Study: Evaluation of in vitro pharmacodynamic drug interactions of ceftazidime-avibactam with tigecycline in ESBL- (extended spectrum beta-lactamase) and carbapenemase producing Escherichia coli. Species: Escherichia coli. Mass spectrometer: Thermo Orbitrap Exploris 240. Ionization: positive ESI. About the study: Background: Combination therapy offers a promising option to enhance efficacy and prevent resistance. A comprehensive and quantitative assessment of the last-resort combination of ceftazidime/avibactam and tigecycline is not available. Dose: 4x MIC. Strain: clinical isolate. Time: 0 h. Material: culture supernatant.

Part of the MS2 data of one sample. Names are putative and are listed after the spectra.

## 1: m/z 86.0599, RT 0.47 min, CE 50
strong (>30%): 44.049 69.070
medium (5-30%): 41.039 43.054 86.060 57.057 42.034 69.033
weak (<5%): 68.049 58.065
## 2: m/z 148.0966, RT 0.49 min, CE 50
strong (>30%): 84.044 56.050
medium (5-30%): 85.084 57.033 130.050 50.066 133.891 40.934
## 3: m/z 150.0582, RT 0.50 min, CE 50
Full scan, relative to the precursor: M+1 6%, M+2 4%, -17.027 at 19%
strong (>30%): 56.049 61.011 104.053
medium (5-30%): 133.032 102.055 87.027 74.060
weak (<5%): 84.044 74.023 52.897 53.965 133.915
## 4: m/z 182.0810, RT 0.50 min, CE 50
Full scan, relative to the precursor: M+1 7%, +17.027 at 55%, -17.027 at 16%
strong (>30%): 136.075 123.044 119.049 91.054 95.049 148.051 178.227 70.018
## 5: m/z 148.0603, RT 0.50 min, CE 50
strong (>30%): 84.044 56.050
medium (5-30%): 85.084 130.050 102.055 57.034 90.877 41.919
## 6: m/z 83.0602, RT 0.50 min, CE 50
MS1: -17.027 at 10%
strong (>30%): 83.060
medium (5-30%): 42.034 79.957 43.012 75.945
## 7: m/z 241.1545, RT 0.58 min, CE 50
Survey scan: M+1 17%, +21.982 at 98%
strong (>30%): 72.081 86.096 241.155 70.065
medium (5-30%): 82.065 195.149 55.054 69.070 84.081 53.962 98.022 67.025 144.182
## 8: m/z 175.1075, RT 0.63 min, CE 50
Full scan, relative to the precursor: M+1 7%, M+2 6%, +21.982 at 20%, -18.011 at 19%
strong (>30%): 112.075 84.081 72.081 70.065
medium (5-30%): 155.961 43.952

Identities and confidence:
1 (86.0599): Likely formula C4H7NO ([M+H]+, ion C4H8NO+). Confidence 0.91.
Structure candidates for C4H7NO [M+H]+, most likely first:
pyrrolidin-3-one, O=C1CCNC1, p=0.10
2-methylazetidin-3-one, CC1NCC1=O, p=0.03
none of these, p=0.87
Fragment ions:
41.039 C3H5+ loss of CH3NO
42.034 C2H4N+ loss of C2H4O
43.054 C3H7+ loss of HNCO
44.049 C2H6N+ loss of C2H2O
68.049 C4H6N+ loss of H2O
69.033 C4H5O+ loss of NH3
86.060 C4H8NO+ (precursor)
2 (148.0966): The ion is C6H14NO3+.
Fragment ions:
56.050 C3H6N+ loss of C3H8O3
57.033 C3H5O+ loss of C3H9NO2
84.044 C4H6NO+ loss of C2H8O2
3 (150.0582): [M+H]+, C5H11NO2S, C(=O)(O)C(N)CCSC, Methionine [level 2].
Fragment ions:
56.049 C3H6N+ loss of C2H6O2S
61.011 C2H5S+ loss of C3H7NO2
74.023 C2H4NO2+ loss of C3H8S
74.060 C3H8NO+ loss of C2H4OS
84.044 C4H6NO+ loss of CH6OS
87.027 C4H7S+ loss of CH5NO2
102.055 C4H8NO2+ loss of CH4S
104.053 C4H10NS+ loss of CH2O2
133.032 C5H9O2S+ loss of NH3
4 (182.0810): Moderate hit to Tyrosine, NC(Cc1ccc(O)cc1)C(=O)O; C9H11NO3 as [M+H]+. The formula is firmer than the structure.
Fragment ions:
91.054 C7H7+ loss of C2H5NO3
95.049 C6H7O+ loss of C3H5NO2
119.049 C8H7O+ loss of CH5NO2
123.044 C7H7O2+ loss of C2H5NO
136.075 C8H10NO+ loss of CH2O2
5 (148.0603): Likely formula C5H9NO4 ([M+H]+, ion C5H10NO4+). Confidence 0.97.
Structure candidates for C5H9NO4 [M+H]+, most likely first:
glutamic acid, NC(CCC(=O)O)C(=O)O, p=0.35
none of these, p=0.65
Fragment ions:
56.050 C3H6N+ loss of C2H4O4
57.034 C3H5O+ loss of C2H5NO3
84.044 C4H6NO+ loss of CH2O2 + H2O
102.055 C4H8NO2+ loss of CH2O2
130.050 C5H8NO3+ loss of H2O
6 (83.0602): The ion is C4H7N2+. Confidence 0.99.
Fragment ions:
42.034 C2H4N+ loss of C2H3N
83.060 C4H7N2+ (precursor)
7 (241.1545): The ion is C12H21N2O3+.
Fragment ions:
55.054 C4H7+ loss of C8H14N2O3
69.070 C5H9+ loss of C7H12N2O3
70.065 C4H8N+ loss of C8H13NO3
72.081 C4H10N+ loss of C8H11NO3
82.065 C5H8N+ loss of C7H13NO3
84.081 C5H10N+ loss of C7H11NO3
86.096 C5H12N+ loss of C7H9NO3
195.149 C11H19N2O+ loss of CH2O2
241.155 C12H21N2O3+ (precursor)
8 (175.1075): The ion is C7H15N2O3+.
Structure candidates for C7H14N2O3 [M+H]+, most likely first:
N-epsilon-Formyl-L-lysine, NC(CCCCNC=O)C(=O)O, p=0.14
none of these, p=0.86
Fragment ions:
70.065 C4H8N+ loss of C3H7NO3
72.081 C4H10N+ loss of C3H5NO3
84.081 C5H10N+ loss of C2H5NO3
112.075 C6H10NO+ loss of CH5NO2
